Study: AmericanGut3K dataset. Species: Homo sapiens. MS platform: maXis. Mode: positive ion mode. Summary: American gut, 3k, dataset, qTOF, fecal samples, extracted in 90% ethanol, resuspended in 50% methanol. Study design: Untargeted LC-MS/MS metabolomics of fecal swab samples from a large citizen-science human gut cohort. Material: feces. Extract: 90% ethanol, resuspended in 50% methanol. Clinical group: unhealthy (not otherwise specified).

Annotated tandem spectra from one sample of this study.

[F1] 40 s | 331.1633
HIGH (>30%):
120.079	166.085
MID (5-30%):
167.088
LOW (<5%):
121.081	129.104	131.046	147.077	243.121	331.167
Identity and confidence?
C9H11NO2, seen as [2M+H]+. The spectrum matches Phenylalanine, c1ccccc1CC(N)C(=O)O (MSI level 2). Class: Carboxylic acids and derivatives.
Peak formulas, by exact mass: m/z 166.085 C9H12NO2+

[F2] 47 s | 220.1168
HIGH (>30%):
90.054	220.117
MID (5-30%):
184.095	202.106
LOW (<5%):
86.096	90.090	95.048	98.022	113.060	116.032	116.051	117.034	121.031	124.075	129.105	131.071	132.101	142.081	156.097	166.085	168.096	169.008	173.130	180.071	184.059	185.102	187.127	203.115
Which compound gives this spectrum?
[M+H]+ of C9H17NO5. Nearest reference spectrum pantothenic acid, C(CC(=O)O)NC(=O)C(O)C(C)(C)CO; the fit is partial, so an isomer is as likely. Compound class: Organooxygen compounds.
Peak formulas, by exact mass: m/z 90.054 C3H8NO2+ | m/z 95.048 C6H7O+ | m/z 113.060 C6H9O2+ | m/z 124.075 C7H10NO+ | m/z 166.085 C9H12NO2+ | m/z 184.095 C9H14NO3+ | m/z 202.106 C9H16NO4+ | m/z 220.117 C9H18NO5+ (precursor)

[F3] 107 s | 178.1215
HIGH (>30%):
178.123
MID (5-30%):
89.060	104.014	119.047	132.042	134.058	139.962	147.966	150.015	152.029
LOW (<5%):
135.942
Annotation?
No confident match or formula.

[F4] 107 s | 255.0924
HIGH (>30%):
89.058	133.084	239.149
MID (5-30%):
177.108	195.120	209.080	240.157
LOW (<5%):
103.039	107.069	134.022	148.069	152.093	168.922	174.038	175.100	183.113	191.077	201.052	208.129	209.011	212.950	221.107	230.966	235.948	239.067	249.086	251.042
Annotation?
No annotation.

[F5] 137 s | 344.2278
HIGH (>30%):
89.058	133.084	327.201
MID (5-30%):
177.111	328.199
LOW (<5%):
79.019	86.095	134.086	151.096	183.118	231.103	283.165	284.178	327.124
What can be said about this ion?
heptaethylene glycol, OCCOCCOCCOCCOCCOCCOCCO; C14H30O8, [M+NH4]+. No standard was run. Likely class: Organooxygen compounds. Confidence 0.95.
Peak formulas, by exact mass: m/z 89.058 C4H9O2+ | m/z 133.084 C6H13O3+ | m/z 177.111 C8H17O4+ | m/z 327.201 C14H31O8+
Chance of each structure for C14H30O8 [M+NH4]+: heptaethylene glycol, OCCOCCOCCOCCOCCOCCOCCO 95% | other 5%

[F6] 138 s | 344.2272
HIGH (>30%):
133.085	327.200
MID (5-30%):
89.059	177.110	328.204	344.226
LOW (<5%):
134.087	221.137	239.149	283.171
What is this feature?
heptaethylene glycol, OCCOCCOCCOCCOCCOCCOCCO; C14H30O8, [M+NH4]+. No standard was run. Likely class: Organooxygen compounds. Confidence 0.97.
Peak formulas, by exact mass: m/z 89.059 C4H9O2+ | m/z 133.085 C6H13O3+ | m/z 177.110 C8H17O4+ | m/z 327.200 C14H31O8+ | m/z 344.226 C14H34NO8+ (precursor)
Chance of each structure for C14H30O8 [M+NH4]+: heptaethylene glycol, OCCOCCOCCOCCOCCOCCOCCO 97% | other 3%

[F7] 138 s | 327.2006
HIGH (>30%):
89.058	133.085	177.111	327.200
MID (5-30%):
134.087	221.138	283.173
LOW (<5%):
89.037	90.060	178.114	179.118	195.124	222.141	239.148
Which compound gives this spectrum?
The ion is C14H31O8+. Likely class: Organooxygen compounds. Confidence 1.00.
Peak formulas, by exact mass: m/z 89.058 C4H9O2+ | m/z 133.085 C6H13O3+ | m/z 177.111 C8H17O4+ | m/z 221.138 C10H21O5+ | m/z 239.148 C10H23O6+ | m/z 283.173 C12H27O7+ | m/z 327.200 C14H31O8+ (precursor)

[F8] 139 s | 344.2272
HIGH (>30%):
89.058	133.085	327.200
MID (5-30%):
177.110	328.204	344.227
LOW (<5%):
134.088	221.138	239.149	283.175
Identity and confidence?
heptaethylene glycol, OCCOCCOCCOCCOCCOCCOCCO; C14H30O8, [M+NH4]+. No standard was run. Likely class: Organooxygen compounds. Confidence 0.97.
Peak formulas, by exact mass: m/z 89.058 C4H9O2+ | m/z 133.085 C6H13O3+ | m/z 177.110 C8H17O4+ | m/z 327.200 C14H31O8+ | m/z 344.227 C14H34NO8+ (precursor)
Chance of each structure for C14H30O8 [M+NH4]+: heptaethylene glycol, OCCOCCOCCOCCOCCOCCOCCO 97% | other 3%

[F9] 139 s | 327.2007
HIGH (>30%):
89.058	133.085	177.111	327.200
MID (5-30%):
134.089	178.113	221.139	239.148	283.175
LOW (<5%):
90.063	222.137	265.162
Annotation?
The ion is C14H31O8+. Likely class: Organooxygen compounds. Confidence 1.00.
Peak formulas, by exact mass: m/z 89.058 C4H9O2+ | m/z 133.085 C6H13O3+ | m/z 177.111 C8H17O4+ | m/z 239.148 C10H23O6+ | m/z 327.200 C14H31O8+ (precursor)

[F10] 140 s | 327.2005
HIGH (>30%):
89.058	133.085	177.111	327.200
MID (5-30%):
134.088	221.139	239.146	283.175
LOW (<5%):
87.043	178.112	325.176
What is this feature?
heptaethylene glycol, OCCOCCOCCOCCOCCOCCOCCO; C14H30O8, [M+H]+. No standard was run. Likely class: Organooxygen compounds. Confidence 0.96.
Peak formulas, by exact mass: m/z 87.043 C4H7O2+ | m/z 89.058 C4H9O2+ | m/z 133.085 C6H13O3+ | m/z 177.111 C8H17O4+ | m/z 327.200 C14H31O8+ (precursor)
Chance of each structure for C14H30O8 [M+H]+: heptaethylene glycol, OCCOCCOCCOCCOCCOCCOCCO 96% | other 4%

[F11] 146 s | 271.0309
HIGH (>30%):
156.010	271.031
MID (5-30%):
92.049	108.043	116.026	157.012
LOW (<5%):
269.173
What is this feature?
C9H10N4O2S2, seen as [M+H]+. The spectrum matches sulfamethizole, Cc1nnc(NS(=O)(=O)c2ccc(N)cc2)s1 (MSI level 2). Belongs to Benzenoids > Benzene and substituted derivatives.
Peak formulas, by exact mass: m/z 92.049 C6H6N+ | m/z 108.043 C6H6NO+ | m/z 116.026 C3H6N3S+ | m/z 156.010 C6H6NO2S+ | m/z 271.031 C9H11N4O2S2+ (precursor)

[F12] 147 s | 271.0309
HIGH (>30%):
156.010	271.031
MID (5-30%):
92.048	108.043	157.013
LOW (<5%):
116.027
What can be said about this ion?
[M+H]+ of sulfamethizole (C9H10N4O2S2); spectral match. Cc1nnc(NS(=O)(=O)c2ccc(N)cc2)s1. Belongs to Benzenoids > Benzene and substituted derivatives.
Peak formulas, by exact mass: m/z 92.048 C6H6N+ | m/z 108.043 C6H6NO+ | m/z 116.027 C3H6N3S+ | m/z 156.010 C6H6NO2S+ | m/z 271.031 C9H11N4O2S2+ (precursor)

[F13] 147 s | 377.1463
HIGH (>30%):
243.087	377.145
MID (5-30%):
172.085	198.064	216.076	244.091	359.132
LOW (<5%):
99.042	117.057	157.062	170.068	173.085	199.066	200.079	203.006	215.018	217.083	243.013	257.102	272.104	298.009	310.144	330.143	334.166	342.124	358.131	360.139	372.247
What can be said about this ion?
Tentative: Riboflavin (C17H20N4O6, [M+H]+), Cc1cc2nc3c(=O)[nH]c(=O)nc-3n(CC(O)C(O)C(O)CO)c2cc1C, or a close isomer. Belongs to Organoheterocyclic compounds / Pteridines and derivatives.
Peak formulas, by exact mass: m/z 99.042 C5H7O2+ | m/z 172.085 C10H10N3+ | m/z 200.079 C11H10N3O+ | m/z 243.087 C12H11N4O2+ | m/z 359.132 C17H19N4O5+ | m/z 377.145 C17H21N4O6+ (precursor)

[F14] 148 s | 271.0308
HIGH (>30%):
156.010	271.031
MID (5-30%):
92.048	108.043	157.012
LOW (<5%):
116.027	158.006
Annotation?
[M+H]+, C9H10N4O2S2, Cc1nnc(NS(=O)(=O)c2ccc(N)cc2)s1, sulfamethizole [level 2]. Belongs to Benzene and substituted derivatives.
Peak formulas, by exact mass: m/z 108.043 C6H6NO+ | m/z 116.027 C3H6N3S+ | m/z 156.010 C6H6NO2S+ | m/z 271.031 C9H11N4O2S2+ (precursor)

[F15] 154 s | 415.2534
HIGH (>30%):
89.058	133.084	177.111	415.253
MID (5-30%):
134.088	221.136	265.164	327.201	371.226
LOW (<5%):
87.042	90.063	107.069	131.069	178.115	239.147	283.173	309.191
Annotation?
Putatively Nonaethylene glycol (C18H38O10, [M+H]+): C(O)COCCOCCOCCOCCOCCOCCOCCOCCO. Compound class: Organic oxygen compounds > Organooxygen compounds.
Peak formulas, by exact mass: m/z 89.058 C4H9O2+ | m/z 107.069 C4H11O3+ | m/z 131.069 C6H11O3+ | m/z 133.084 C6H13O3+ | m/z 177.111 C8H17O4+ | m/z 221.136 C10H21O5+ | m/z 239.147 C10H23O6+ | m/z 283.173 C12H27O7+ | m/z 371.226 C16H35O9+ | m/z 415.253 C18H39O10+ (precursor)

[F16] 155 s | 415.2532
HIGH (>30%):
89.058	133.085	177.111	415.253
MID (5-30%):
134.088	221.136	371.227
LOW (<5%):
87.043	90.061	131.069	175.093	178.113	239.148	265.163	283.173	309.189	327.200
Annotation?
Nonaethylene glycol, C18H38O10, [M+H]+, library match (level 2). SMILES OCCOCCOCCOCCOCCOCCOCCOCCOCCO. Class: Organic oxygen compounds / Organooxygen compounds.
Peak formulas, by exact mass: m/z 87.043 C4H7O2+ | m/z 89.058 C4H9O2+ | m/z 131.069 C6H11O3+ | m/z 133.085 C6H13O3+ | m/z 177.111 C8H17O4+ | m/z 221.136 C10H21O5+ | m/z 239.148 C10H23O6+ | m/z 265.163 C12H25O6+ | m/z 283.173 C12H27O7+ | m/z 309.189 C14H29O7+ | m/z 327.200 C14H31O8+ | m/z 415.253 C18H39O10+ (precursor)

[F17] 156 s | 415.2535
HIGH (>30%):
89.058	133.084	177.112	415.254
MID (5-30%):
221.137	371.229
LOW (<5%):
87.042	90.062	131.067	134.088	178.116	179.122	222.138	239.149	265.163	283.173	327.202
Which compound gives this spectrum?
[M+H]+ of Nonaethylene glycol (C18H38O10); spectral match. C(COCCOCCO)OCCOCCOCCOCCOCCOCCO. Compound class: Organooxygen compounds.
Peak formulas, by exact mass: m/z 87.042 C4H7O2+ | m/z 89.058 C4H9O2+ | m/z 133.084 C6H13O3+ | m/z 221.137 C10H21O5+ | m/z 265.163 C12H25O6+ | m/z 283.173 C12H27O7+ | m/z 415.254 C18H39O10+ (precursor)

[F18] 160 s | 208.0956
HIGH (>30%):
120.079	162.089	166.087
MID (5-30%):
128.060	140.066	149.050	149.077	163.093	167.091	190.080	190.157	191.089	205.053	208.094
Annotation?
Putatively N-acetylphenylalanine (C11H13NO3, [M+H]+): CC(=O)NC(Cc1ccccc1)C(=O)O. Compound class: Carboxylic acids and derivatives.
Peak formulas, by exact mass: m/z 120.079 C8H10N+ phenylalanine immonium | m/z 208.094 C11H14NO3+ (precursor)

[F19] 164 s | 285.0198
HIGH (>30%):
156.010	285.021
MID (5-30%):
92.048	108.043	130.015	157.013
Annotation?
Sulfachloropyridazine, Nc1ccc(S(=O)(=O)Nc2ccc(Cl)nn2)cc1; C10H9ClN4O2S, [M+H]+. No standard was run. Likely class: Benzene and substituted derivatives. Confidence 0.91.
Peak formulas, by exact mass: m/z 92.048 C6H6N+ | m/z 108.043 C6H6NO+ | m/z 130.015 C4H5ClN3+ | m/z 156.010 C6H6NO2S+ | m/z 285.021 C10H10ClN4O2S+ (precursor)
Chance of each structure for C10H9ClN4O2S [M+H]+: Sulfachloropyridazine, Nc1ccc(S(=O)(=O)Nc2ccc(Cl)nn2)cc1 91% | Sulfaclozine, Nc1ccc(S(=O)(=O)Nc2cncc(Cl)n2)cc1 4% | other 5%

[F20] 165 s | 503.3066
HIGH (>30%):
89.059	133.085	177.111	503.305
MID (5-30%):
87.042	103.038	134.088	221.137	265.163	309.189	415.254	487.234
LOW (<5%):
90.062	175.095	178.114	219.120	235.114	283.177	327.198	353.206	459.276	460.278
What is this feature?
[M+H]+ of C22H46O12. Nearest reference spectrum undecaethylene glycol, OCCOCCOCCOCCOCCOCCOCCOCCOCCOCCOCCO; the fit is partial, so an isomer is as likely. (Organooxygen compounds).
Peak formulas, by exact mass: m/z 89.059 C4H9O2+ | m/z 133.085 C6H13O3+ | m/z 175.095 C8H15O4+ | m/z 177.111 C8H17O4+ | m/z 221.137 C10H21O5+ | m/z 265.163 C12H25O6+ | m/z 327.198 C14H31O8+ | m/z 503.305 C22H47O12+ (precursor)

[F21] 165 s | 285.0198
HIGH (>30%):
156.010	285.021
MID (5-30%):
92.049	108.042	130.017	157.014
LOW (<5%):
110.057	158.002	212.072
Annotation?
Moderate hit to Sulfachloropyridazine, Nc1ccc(S(=O)(=O)Nc2ccc(Cl)nn2)cc1; C10H9ClN4O2S as [M+H]+. The formula is firmer than the structure. Ambiguous: Sulfaclozine (Nc1ccc(S(=O)(=O)Nc2cncc(Cl)n2)cc1) fits too. (Benzenoids / Benzene and substituted derivatives).
Peak formulas, by exact mass: m/z 92.049 C6H6N+ | m/z 108.042 C4H4N4+• | m/z 156.010 C6H6NO2S+ | m/z 285.021 C10H10ClN4O2S+ (precursor)

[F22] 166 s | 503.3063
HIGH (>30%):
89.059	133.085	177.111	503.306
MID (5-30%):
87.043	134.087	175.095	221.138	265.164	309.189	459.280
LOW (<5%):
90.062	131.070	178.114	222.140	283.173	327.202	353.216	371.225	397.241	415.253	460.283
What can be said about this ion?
undecaethylene glycol, C22H46O12, [M+H]+, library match (level 2). SMILES C(COCCOCCOCCOCCOCCO)OCCOCCOCCOCCOCCO. Class: Organic oxygen compounds / Organooxygen compounds.
Peak formulas, by exact mass: m/z 87.043 C4H7O2+ | m/z 89.059 C4H9O2+ | m/z 131.070 C6H11O3+ | m/z 133.085 C6H13O3+ | m/z 175.095 C8H15O4+ | m/z 177.111 C8H17O4+ | m/z 221.138 C10H21O5+ | m/z 265.164 C12H25O6+ | m/z 283.173 C12H27O7+ | m/z 503.306 C22H47O12+ (precursor)
